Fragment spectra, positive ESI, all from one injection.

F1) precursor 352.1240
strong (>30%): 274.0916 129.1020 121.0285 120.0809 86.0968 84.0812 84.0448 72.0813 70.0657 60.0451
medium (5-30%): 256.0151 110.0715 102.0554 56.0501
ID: Best ion formula, uncertain: C13H22NO10+. Retention 43 s.

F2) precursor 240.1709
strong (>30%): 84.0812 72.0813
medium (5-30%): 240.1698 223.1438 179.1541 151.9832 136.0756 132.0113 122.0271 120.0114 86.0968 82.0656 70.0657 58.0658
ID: Main product ions: 84.0812 C5H10N+, 82.0656 C5H8N+, 72.0813 C4H10N+. The ion is C12H22N3O2+. Retention 33 s.

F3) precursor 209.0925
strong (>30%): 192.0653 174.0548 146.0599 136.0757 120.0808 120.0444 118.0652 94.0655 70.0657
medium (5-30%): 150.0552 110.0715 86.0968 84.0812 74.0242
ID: C10H12N2O3, [M+H]+: Kynurenine or an isomer (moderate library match). Nc1ccccc1C(=O)CC(N)C(=O)O. Retention 32 s.

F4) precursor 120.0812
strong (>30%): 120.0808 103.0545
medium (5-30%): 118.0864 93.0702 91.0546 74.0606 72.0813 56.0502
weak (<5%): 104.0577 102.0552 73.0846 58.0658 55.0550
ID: Assigned ions: 103.0545 C8H7+, 93.0702 C7H9+, 91.0546 C7H7+, 56.0502 C3H6N+, 55.0550 C4H7+. The ion is C8H10N+. Retention 26 s.

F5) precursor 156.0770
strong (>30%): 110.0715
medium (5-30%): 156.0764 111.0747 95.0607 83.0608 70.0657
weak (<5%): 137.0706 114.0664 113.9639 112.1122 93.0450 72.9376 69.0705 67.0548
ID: Neutral losses: CH2O2 (formic acid (or H2O + CO)) to 110.0715. Marker ions: 110.0715 histidine immonium. C6H9N3O2, [M+H]+: histidine or an isomer (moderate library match). NC(Cc1cnc[nH]1)C(=O)O. Class: Organic acids and derivatives / Carboxylic acids and derivatives. Retention 27 s.

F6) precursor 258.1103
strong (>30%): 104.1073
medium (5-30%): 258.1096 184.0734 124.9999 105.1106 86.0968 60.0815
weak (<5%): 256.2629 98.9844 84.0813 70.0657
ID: Unknown. Retention 37 s.

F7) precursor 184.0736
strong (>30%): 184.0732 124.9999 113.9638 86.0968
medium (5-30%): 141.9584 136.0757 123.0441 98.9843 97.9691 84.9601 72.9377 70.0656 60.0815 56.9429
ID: Peaks explained: 124.9999 C2H6O4P+, 86.0968 C5H12N+. The ion is C5H15NO4P+. Retention 41 s.

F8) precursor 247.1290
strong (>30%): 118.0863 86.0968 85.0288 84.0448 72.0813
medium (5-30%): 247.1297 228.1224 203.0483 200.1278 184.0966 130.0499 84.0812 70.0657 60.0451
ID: Fragments: 118.0863 C5H12NO2+, 86.0968 C5H12N+, 85.0288 C4H5O2+, 84.0448 C4H6NO+, 72.0813 C4H10N+, 70.0657 C4H8N+. C10H19N2O5+; most likely C10H18N2O5 as [M+H]+. No structure assigned. Class: Carboxylic acids and derivatives. Retention 33 s.
Candidates for C10H18N2O5 [M+H]+, with the chance of each: gamma-glutamylvaline, CC(C)C(NC(=O)CCC(N)C(=O)O)C(=O)O, p=36%; H-glu-val-oh, CC(C)C(NC(=O)C(N)CCC(=O)O)C(=O)O, p=5%; 2-amino-5-[[(1S)-1-carboxybutyl]amino]-5-oxopentanoic acid, CCCC(NC(=O)CCC(N)C(=O)O)C(=O)O, p=5%; none of these, p=54%

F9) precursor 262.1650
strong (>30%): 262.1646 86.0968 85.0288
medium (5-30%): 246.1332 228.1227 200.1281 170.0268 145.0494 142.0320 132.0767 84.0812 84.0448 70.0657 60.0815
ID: Fragment formulas: 86.0968 C5H12N+, 85.0288 C4H5O2+. Lipid: CAR 5:0;O (C12H23NO5, [M+H]+). Retention 33 s.

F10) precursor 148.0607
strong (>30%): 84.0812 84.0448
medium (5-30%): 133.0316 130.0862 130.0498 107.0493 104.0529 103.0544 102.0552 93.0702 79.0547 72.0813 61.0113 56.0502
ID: Peaks explained: 130.0498 C5H8NO3+, 102.0552 C4H8NO2+, 84.0448 C4H6NO+, 56.0502 C3H6N+. [M+H]+ of C5H9NO4: glutamic acid, NC(CCC(=O)O)C(=O)O. Retention 43 s.
Candidates for C5H9NO4 [M+H]+, with the chance of each: glutamic acid, NC(CCC(=O)O)C(=O)O, p=96%; none of these, p=4%

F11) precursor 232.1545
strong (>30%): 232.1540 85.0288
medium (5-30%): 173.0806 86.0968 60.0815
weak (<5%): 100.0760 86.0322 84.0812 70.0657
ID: Lipid CAR 4:0 (C11H21NO4, [M+H]+), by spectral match. The spectrum gives chain length, not branching or attachment site. Retention 27 s.

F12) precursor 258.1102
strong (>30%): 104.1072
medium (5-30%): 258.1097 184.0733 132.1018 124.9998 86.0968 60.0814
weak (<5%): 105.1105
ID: Unknown. Retention 26 s.

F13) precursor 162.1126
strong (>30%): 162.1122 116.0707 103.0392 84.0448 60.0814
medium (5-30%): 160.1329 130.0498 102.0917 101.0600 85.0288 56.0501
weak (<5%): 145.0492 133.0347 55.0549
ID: Assigned ions: 103.0392 C4H7O3+, 84.0448 C4H6NO+, 60.0814 C3H10N+. The ion is C7H16NO3+. Class: Organonitrogen compounds. Retention 26 s.

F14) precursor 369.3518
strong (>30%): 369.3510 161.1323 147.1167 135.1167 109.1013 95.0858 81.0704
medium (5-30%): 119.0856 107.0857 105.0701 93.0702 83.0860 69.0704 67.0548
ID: Formula only (level 4): ion C27H45+; adduct uncertain. Retention 33 s.

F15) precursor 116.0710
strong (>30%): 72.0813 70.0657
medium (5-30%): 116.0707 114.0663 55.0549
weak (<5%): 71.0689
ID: The ion is C5H10NO2+. Class: Carboxylic acids and derivatives. May be an in-source fragment. Retention 22 s.

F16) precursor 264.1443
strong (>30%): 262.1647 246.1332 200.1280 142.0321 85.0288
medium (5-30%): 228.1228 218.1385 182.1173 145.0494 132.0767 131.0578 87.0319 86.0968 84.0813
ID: [M+H]+ of CAR 4:0;O2, C11H21NO6 (rule-based lipid annotation). Retention 31 s.

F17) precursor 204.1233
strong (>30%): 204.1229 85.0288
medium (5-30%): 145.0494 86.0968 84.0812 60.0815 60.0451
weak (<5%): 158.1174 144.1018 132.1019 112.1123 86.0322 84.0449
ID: Fragments: 85.0288 C4H5O2+, 60.0815 C3H10N+. The ion is C9H18NO4+. Retention 37 s.
Candidates for C9H18NO4 [M+H]+, with the chance of each: Acetylcarnitine, CC(=O)OC(CC(=O)O)C[N+](C)(C)C, p=30%; none of these, p=70%

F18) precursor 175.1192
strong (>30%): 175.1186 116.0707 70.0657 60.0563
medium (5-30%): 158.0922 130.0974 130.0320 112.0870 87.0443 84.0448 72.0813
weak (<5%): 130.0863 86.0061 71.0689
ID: Neutral losses: H3N (ammonia) to 158.0922. Level 2: Arginine | C6H14N4O2 | [M+H]+ | O=C(O)C(N)CCCNC(=N)N. Retention 26 s.

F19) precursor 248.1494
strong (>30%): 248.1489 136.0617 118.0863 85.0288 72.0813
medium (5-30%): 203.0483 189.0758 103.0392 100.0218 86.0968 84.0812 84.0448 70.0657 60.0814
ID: acylcarnitine; CAR 4:0;O; C11H21NO5; [M+H]+. Retention 30 s.

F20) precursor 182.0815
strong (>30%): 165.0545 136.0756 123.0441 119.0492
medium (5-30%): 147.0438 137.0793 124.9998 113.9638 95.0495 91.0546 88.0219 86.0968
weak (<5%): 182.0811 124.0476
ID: The ion is C9H12NO3+. Retention 30 s.

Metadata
Sample origin: Mus musculus
Acquired on: Q Exactive Plus
Preparation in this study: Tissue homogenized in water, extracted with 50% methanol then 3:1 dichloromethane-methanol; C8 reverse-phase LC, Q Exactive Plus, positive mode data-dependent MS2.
Intestine segment position: C
Health: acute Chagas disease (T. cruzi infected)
Time: 10 days of treatment
Material: large intestine tissue
Treatment: benznidazole
Project: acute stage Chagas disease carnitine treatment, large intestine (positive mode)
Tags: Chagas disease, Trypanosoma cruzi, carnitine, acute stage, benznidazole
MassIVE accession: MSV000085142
